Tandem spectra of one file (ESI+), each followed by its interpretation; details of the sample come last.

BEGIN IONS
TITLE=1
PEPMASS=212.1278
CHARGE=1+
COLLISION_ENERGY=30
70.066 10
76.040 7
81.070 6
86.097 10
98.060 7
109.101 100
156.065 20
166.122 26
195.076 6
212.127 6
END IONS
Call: Fragment formulas: 166.122 C10H16NO+, 156.065 C7H10NO3+, 109.101 C8H13+, 86.097 C5H12N+. Likely formula C11H17NO3 ([M+H]+, ion C11H18NO3+). Likely class: Carboxylic acids and derivatives. (p = 0.84). Eluted at 667 s.

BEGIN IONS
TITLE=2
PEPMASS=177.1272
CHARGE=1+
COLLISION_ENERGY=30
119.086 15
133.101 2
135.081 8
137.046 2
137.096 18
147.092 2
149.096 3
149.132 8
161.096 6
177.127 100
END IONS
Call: Peaks explained: 161.096 C11H13O+, 149.132 C11H17+, 149.096 C10H13O+, 137.096 C9H13O+, 135.081 C9H11O+, 119.086 C9H11+. Ion formula C12H17O+; adduct and structure open. (p = 0.98). Eluted at 621 s.

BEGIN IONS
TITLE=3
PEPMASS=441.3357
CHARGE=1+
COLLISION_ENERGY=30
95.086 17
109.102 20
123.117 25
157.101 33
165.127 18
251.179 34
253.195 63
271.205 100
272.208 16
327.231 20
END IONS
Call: Fragments: 271.205 C19H27O+, 253.195 C19H25+, 251.179 C19H23+. Ion formula C29H45O3+; adduct and structure open. Likely class: Steroids and steroid derivatives. (p = 0.96). Eluted at 662 s.

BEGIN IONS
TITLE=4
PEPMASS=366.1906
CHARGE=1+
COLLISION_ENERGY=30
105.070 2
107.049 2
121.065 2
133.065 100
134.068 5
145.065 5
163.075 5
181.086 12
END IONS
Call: Fragments: 181.086 C10H13O3+, 163.075 C10H11O2+, 133.065 C9H9O+. Likely formula C19H24O6 ([M+NH4]+, ion C19H28NO6+). (p = 0.99). Eluted at 621 s.
Possible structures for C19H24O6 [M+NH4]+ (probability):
Bisphenol F Bis(2,3-dihydroxypropyl) Ether, OCC(O)COc1ccc(Cc2ccc(OCC(O)CO)cc2)cc1, p=47%
OC(COCOCC(O)COc1ccccc1)COc1ccccc1, p=14%
OCC(O)COc1ccccc1Cc1ccccc1OCC(O)CO, p=4%
other, p=35%

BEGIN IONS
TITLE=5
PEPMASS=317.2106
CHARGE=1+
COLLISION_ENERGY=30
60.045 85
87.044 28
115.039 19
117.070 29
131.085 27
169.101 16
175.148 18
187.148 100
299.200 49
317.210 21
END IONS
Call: Peaks explained: 299.200 C20H27O2+, 187.148 C14H19+, 131.085 C10H11+, 117.070 C9H9+, 115.039 C5H7O3+, 87.044 C4H7O2+. Ion formula C20H29O3+; adduct and structure open. (p = 1.00). Eluted at 664 s.

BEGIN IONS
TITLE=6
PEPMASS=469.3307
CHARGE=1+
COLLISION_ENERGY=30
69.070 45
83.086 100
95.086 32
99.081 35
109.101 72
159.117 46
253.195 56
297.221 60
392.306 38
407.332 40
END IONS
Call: Fragment formulas: 297.221 C21H29O+, 253.195 C19H25+, 109.101 C8H13+, 83.086 C6H11+. Ion formula C30H45O4+; adduct and structure open. (p = 0.99). Eluted at 661 s.

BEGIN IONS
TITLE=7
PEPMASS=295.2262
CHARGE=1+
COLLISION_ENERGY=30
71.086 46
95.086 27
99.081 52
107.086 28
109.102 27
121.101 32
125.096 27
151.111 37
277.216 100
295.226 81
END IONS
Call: Assigned ions: 277.216 C18H29O2+, 99.081 C6H11O+, 71.086 C5H11+. Ion formula C18H31O3+; adduct and structure open. Likely class: Fatty Acyls. (p = 1.00). Eluted at 669 s.

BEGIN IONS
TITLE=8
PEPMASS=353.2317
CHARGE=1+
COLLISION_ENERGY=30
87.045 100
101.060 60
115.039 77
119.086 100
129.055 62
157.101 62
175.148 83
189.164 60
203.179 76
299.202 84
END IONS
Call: Fragment formulas: 119.086 C9H11+, 87.045 C4H7O2+. Ion formula C20H33O5+; adduct and structure open. (p = 1.00). Eluted at 629 s.

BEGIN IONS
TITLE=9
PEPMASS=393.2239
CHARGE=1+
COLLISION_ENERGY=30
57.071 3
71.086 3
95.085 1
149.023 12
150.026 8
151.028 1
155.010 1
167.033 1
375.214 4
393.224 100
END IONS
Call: Peaks explained: 375.214 C20H32NaO5+, 149.023 C8H5O3+, 95.085 C7H11+, 71.086 C5H11+, 57.071 C4H9+. Likely formula C20H34O6 ([M+Na]+, ion C20H34NaO6+). (p = 0.91). Eluted at 660 s.
Possible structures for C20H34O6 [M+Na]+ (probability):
6-keto-PGF1a, CCCCCC(O)C=CC1C(O)CC(O)C1CC(=O)CCCCC(=O)O, p=30%
19R-Hydroxy-PGE1, CC(O)CCCC(O)C=CC1C(O)CC(=O)C1CCCCCCC(=O)O, p=8%
CC1(O)CC23CC1CCC2C(C)(O)C1CC(O)C(C)(C)C1(O)C(O)C3O, p=7%
grayanotoxin III, CC1(O)CC23CC(O)C4(O)C(CC(O)C4(C)C)C(C)(O)C2CCC1C3O, p=5%
19-hydroxyprostaglandin H1, CC(O)CCCC(O)C=CC1C2CC(OO2)C1CCCCCCC(=O)O, p=3%
other, p=47%

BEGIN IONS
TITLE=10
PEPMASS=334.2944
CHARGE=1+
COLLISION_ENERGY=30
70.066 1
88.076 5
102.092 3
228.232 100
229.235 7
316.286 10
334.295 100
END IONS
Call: Likely formula C18H39NO4 ([M+H]+, ion C18H40NO4+). Likely class: Organonitrogen compounds. (p = 0.96). Eluted at 682 s.
Possible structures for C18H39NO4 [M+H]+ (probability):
CCCCCCCCCCN(CCO)CCOCCOCCO (in silico), p=17%
other, p=83%

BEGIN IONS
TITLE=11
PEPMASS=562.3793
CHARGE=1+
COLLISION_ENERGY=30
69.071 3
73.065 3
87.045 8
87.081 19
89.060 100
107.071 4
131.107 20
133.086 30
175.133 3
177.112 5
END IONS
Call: Peaks explained: 133.086 C6H13O3+, 131.107 C7H15O2+, 89.060 C4H9O2+, 87.081 C5H11O+. Likely formula C25H52O12 ([M+NH4]+, ion C25H56NO12+). Likely class: Organooxygen compounds. (p = 0.98). Eluted at 629 s.
Possible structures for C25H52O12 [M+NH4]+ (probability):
CCCOCCOCCOCCOCCOCCOCCOCCOCCOCCOCCOCCO, p=43%
CC(C)OCCOCCOCCOCCOCCOCCOCCOCCOCCOCCOCCO, p=24%
other, p=33%

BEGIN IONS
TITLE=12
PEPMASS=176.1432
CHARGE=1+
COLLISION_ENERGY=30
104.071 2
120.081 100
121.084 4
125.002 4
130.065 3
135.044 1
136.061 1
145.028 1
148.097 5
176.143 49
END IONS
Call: Ion formula C12H18N+; adduct and structure open. (p = 1.00). Eluted at 638 s.

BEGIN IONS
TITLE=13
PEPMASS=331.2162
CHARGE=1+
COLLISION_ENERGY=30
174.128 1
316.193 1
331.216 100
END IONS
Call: Ion formula C23H27N2+; adduct and structure open. (p = 1.00). Eluted at 673 s.
Possible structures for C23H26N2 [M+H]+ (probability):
Leucomalachite green, CN(C)c1ccc(C(c2ccccc2)c2ccc(N(C)C)cc2)cc1, p=22%
other, p=78%

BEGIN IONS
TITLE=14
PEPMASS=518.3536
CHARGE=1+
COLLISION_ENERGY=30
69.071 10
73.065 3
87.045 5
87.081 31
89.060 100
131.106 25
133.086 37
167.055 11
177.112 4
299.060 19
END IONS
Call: Fragment formulas: 133.086 C6H13O3+, 89.060 C4H9O2+. Likely formula C23H48O11 ([M+NH4]+, ion C23H52NO11+). Likely class: Organooxygen compounds. (p = 0.96). Eluted at 623 s.
Possible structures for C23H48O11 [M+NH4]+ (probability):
CCCOCCOCCOCCOCCOCCOCCOCCOCCOCCOCCO, p=22%
CC(C)OCCOCCOCCOCCOCCOCCOCCOCCOCCOCCO, p=18%
other, p=60%

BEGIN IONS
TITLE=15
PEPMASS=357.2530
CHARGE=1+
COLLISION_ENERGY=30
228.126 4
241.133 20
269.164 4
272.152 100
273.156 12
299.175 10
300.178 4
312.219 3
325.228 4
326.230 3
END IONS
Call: Peaks explained: 325.228 C21H29N2O+, 299.175 C18H23N2O2+, 241.133 C15H17N2O+. Ion formula C22H33N2O2+; adduct and structure open. (p = 0.94). Eluted at 653 s.

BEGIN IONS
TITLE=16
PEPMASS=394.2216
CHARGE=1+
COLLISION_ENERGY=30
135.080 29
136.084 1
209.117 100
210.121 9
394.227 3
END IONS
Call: Assigned ions: 209.117 C12H17O3+, 135.080 C9H11O+. [M+NH4]+ of C21H28O6: Bisphenol A bis(2,3-dihydroxypropyl) ether, CC(C)(c1ccc(OCC(O)CO)cc1)c1ccc(OCC(O)CO)cc1. Likely class: Benzene and substituted derivatives. (p = 0.90). Eluted at 650 s.
Possible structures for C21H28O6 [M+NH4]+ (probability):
Bisphenol A bis(2,3-dihydroxypropyl) ether, CC(C)(c1ccc(OCC(O)CO)cc1)c1ccc(OCC(O)CO)cc1, p=90%
other, p=10%

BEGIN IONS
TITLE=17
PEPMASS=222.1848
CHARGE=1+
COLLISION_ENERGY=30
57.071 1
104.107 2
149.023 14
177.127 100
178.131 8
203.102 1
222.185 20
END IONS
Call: Ion formula C14H24NO+; adduct and structure open. (p = 1.00). Eluted at 620 s.

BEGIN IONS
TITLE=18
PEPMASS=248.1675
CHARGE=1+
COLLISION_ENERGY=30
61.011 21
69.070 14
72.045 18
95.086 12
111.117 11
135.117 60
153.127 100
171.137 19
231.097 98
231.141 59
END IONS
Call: Ion formula C12H26NO2S+; adduct and structure open. Another ion of the same compound would help confirm this. (p = 0.97). Eluted at 648 s.

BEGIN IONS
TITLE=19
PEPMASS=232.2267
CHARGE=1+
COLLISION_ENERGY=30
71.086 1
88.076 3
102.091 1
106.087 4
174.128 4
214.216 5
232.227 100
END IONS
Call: Main product ions: 214.216 C13H28NO+, 71.086 C5H11+. Ion formula C13H30NO2+; adduct and structure open. (p = 1.00). Eluted at 629 s.

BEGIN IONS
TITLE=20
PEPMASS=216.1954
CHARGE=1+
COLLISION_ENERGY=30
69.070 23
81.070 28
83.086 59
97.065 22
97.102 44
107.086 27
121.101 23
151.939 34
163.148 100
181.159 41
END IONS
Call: Fragments: 163.148 C12H19+, 83.086 C6H11+. Ion formula C12H26NO2+; adduct and structure open. (p = 1.00). Eluted at 670 s.

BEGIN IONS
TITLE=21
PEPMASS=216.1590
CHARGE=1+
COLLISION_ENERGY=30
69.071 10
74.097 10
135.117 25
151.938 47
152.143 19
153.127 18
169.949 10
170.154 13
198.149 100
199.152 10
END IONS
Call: Main product ions: 198.149 C11H20NO2+, 152.143 C10H18N+, 135.117 C10H15+. Likely formula C11H21NO3 ([M+H]+, ion C11H22NO3+). (p = 0.95). Eluted at 608 s.
Possible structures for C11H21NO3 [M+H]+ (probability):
11-amino-11-oxoundecanoic acid, NC(=O)CCCCCCCCCC(=O)O (in silico), p=12%
other, p=88%

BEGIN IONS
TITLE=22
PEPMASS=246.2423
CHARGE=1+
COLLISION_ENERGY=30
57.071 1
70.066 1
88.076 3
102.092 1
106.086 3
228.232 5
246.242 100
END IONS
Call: Main product ions: 228.232 C14H30NO+, 57.071 C4H9+. Ion formula C14H32NO2+; adduct and structure open. (p = 1.00). Eluted at 671 s.

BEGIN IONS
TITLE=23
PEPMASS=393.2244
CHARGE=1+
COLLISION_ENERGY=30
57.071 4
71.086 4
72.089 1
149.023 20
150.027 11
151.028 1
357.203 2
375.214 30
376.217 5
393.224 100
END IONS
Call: Fragments: 375.214 C20H32NaO5+, 149.023 C8H5O3+, 71.086 C5H11+, 57.071 C4H9+. Likely formula C20H34O6 ([M+Na]+, ion C20H34NaO6+). (p = 0.93). Eluted at 636 s.
Possible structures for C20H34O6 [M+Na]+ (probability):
6-keto-PGF1a, CCCCCC(O)C=CC1C(O)CC(O)C1CC(=O)CCCCC(=O)O, p=30%
19R-Hydroxy-PGE1, CC(O)CCCC(O)C=CC1C(O)CC(=O)C1CCCCCCC(=O)O, p=8%
CC1(O)CC23CC1CCC2C(C)(O)C1CC(O)C(C)(C)C1(O)C(O)C3O, p=7%
grayanotoxin III, CC1(O)CC23CC(O)C4(O)C(CC(O)C4(C)C)C(C)(O)C2CCC1C3O, p=5%
19-hydroxyprostaglandin H1, CC(O)CCCC(O)C=CC1C2CC(OO2)C1CCCCCCC(=O)O, p=3%
other, p=47%

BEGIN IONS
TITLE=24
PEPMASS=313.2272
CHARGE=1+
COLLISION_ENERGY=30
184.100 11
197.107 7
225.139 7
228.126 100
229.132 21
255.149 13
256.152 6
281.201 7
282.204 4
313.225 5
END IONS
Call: Level 3: related to the [M+H]+ ion of N-(4-Methylpentan-2-yl)-N-phenylbenzene-1,4-diamine, CC(C)CC(C)N(c1ccccc1)c1ccc(N)cc1, with +C2H4O (+44.0262 Da). 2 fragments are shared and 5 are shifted. That gives C20H28N2O ([M+H]+). The formula is firmer than the structure. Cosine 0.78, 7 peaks. Eluted at 685 s.

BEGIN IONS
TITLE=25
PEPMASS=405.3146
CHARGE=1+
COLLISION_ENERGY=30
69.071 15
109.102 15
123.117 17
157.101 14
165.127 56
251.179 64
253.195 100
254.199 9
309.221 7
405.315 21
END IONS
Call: Ion formula probably C29H41O+. (p = 0.59). Eluted at 663 s.

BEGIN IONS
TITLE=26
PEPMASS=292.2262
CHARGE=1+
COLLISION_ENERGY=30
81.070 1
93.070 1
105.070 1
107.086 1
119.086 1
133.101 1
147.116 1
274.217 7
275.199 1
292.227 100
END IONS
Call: Assigned ions: 274.217 C18H28NO+, 105.070 C8H9+, 81.070 C6H9+. Ion formula C18H30NO2+; adduct and structure open. (p = 0.99). Eluted at 640 s.

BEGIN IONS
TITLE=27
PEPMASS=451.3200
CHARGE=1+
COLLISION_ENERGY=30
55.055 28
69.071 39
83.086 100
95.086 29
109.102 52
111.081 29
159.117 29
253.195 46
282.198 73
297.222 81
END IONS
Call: Fragments: 297.222 C21H29O+, 109.102 C8H13+, 83.086 C6H11+. Ion formula C30H43O3+; adduct and structure open. (p = 0.97). Eluted at 662 s.

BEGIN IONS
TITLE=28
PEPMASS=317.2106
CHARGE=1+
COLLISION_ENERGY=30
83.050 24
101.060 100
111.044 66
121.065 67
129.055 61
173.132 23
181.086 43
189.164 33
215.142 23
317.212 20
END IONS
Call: Fragment formulas: 121.065 C8H9O+, 101.060 C5H9O2+. Ion formula C20H29O3+; adduct and structure open. (p = 1.00). Eluted at 638 s.
Possible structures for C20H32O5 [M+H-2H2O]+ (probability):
PGI2, CCCCCC(O)C=CC1C(O)CC2OC(=CCCCC(=O)O)CC21, p=30%
other, p=70%

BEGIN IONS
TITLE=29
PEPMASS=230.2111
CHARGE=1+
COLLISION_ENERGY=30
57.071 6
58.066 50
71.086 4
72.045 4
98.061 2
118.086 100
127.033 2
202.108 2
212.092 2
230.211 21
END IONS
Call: Peaks explained: 118.086 C5H12NO2+, 58.066 C3H8N+. Ion formula C13H28NO2+; adduct and structure open. (p = 1.00). Eluted at 673 s.
Possible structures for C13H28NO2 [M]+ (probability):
(2-methoxy-2-oxoethyl)-dimethyl-octylazanium, CCCCCCCC[N+](C)(C)CC(=O)OC, p=25%
other, p=75%

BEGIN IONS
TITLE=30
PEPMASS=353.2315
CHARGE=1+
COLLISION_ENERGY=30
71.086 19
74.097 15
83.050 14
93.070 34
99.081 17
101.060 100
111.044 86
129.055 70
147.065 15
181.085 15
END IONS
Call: Assigned ions: 111.044 C6H7O2+, 101.060 C5H9O2+. Ion formula C20H33O5+; adduct and structure open. (p = 1.00). Eluted at 653 s.

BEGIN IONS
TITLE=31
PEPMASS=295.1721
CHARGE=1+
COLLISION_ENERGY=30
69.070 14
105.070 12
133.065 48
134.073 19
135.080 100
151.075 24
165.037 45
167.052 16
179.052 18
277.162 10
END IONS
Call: Fragments: 165.037 C9H9OS+, 151.075 C9H11O2+, 135.080 C9H11O+, 133.065 C9H9O+. Ion formula probably C17H27O2S+. (p = 0.79). Eluted at 676 s.

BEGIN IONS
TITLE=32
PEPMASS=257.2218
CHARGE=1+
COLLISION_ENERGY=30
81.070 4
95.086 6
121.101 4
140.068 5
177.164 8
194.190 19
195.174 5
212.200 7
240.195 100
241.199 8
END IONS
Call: Likely formula C14H28N2O2 ([M+H]+, ion C14H29N2O2+). Likely class: Fatty Acyls. (p = 0.79). Eluted at 670 s.
Possible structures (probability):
tetradecanediamide, NC(=O)CCCCCCCCCCCCC(N)=O as [M+H]+, p=44%
13-cyanotridecanoic acid, N#CCCCCCCCCCCCCC(=O)O as [M+NH4]+, p=7%
other, p=49%

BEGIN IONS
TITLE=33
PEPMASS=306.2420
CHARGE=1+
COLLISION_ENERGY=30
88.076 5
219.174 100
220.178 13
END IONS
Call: Peaks explained: 219.174 C15H23O+, 88.076 C4H10NO+. Ion formula C19H32NO2+; adduct and structure open. Likely class: Benzene and substituted derivatives. (p = 1.00). Eluted at 685 s.

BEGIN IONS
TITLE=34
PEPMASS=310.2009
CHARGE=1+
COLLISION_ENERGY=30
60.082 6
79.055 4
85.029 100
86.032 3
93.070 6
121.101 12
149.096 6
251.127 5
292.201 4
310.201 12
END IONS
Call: CAR 10:3, C17H27NO4, [M+H]+; acylcarnitine by its class-specific fragments. Eluted at 629 s.

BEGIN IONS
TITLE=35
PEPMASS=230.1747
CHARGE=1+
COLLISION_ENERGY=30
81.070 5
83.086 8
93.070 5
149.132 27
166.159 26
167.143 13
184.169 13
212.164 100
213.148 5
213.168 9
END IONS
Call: Main product ions: 212.164 C12H22NO2+, 149.132 C11H17+. Likely formula C12H23NO3 ([M+H]+, ion C12H24NO3+). Likely class: Fatty Acyls. (p = 0.97). Eluted at 657 s.
Possible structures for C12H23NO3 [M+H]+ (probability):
12-amino-12-oxododecanoic acid, NC(=O)CCCCCCCCCCC(=O)O (in silico), p=21%
other, p=79%

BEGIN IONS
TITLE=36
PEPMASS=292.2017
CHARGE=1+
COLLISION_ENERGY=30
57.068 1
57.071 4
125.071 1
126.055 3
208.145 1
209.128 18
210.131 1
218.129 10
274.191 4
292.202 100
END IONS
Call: Fragments: 218.129 C12H16N3O+, 209.128 C11H17N2O2+, 57.071 C4H9+. Likely formula C16H25N3O2 ([M+H]+, ion C16H26N3O2+). Likely class: Organonitrogen compounds. (p = 0.96). Eluted at 629 s.

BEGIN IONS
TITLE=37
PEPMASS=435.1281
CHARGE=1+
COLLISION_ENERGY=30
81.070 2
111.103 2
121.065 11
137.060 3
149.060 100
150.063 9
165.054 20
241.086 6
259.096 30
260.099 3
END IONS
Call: Fragment formulas: 259.096 C15H15O4+, 149.060 C9H9O2+. Likely formula C21H22O10 ([M+H]+, ion C21H23O10+). (p = 0.95). Eluted at 610 s.
Possible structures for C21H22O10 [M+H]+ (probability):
CC(C(=O)c1ccc(OC2OC(C(=O)O)C(O)C(O)C2O)cc1O)c1ccc(O)cc1, p=23%
other, p=77%

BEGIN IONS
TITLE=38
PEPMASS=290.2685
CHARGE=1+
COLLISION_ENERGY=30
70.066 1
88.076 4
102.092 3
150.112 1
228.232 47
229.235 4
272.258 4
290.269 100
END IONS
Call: Main product ions: 228.232 C14H30NO+, 88.076 C4H10NO+. Likely formula C16H35NO3 ([M+H]+, ion C16H36NO3+). (p = 0.81). Eluted at 677 s.
Possible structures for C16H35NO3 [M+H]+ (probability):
N,N-bis(2-hydroxyethyl)dodecan-1-amine oxide, CCCCCCCCCCCC[N+]([O-])(CCO)CCO, p=23%
2-[decyl-[2-(2-hydroxyethoxy)ethyl]amino]ethanol, CCCCCCCCCCN(CCO)CCOCCO, p=21%
1-[bis(2-hydroxyethyl)amino]dodecan-2-ol, CCCCCCCCCCC(O)CN(CCO)CCO, p=5%
other, p=51%

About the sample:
Organism or sample type: Mus musculus
Acquired on: Thermo Q Exactive Orbitrap
Strain: C57BL/6
Method: positive mode
Treatment: unilateral ischemia-reperfusion (UIR)
Time: day 21 after surgery
Material: kidney
This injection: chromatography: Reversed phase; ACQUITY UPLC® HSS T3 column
Dataset: The metabolomic resetting effect of FG4592 in AKI to CKD transition-day 21
Repository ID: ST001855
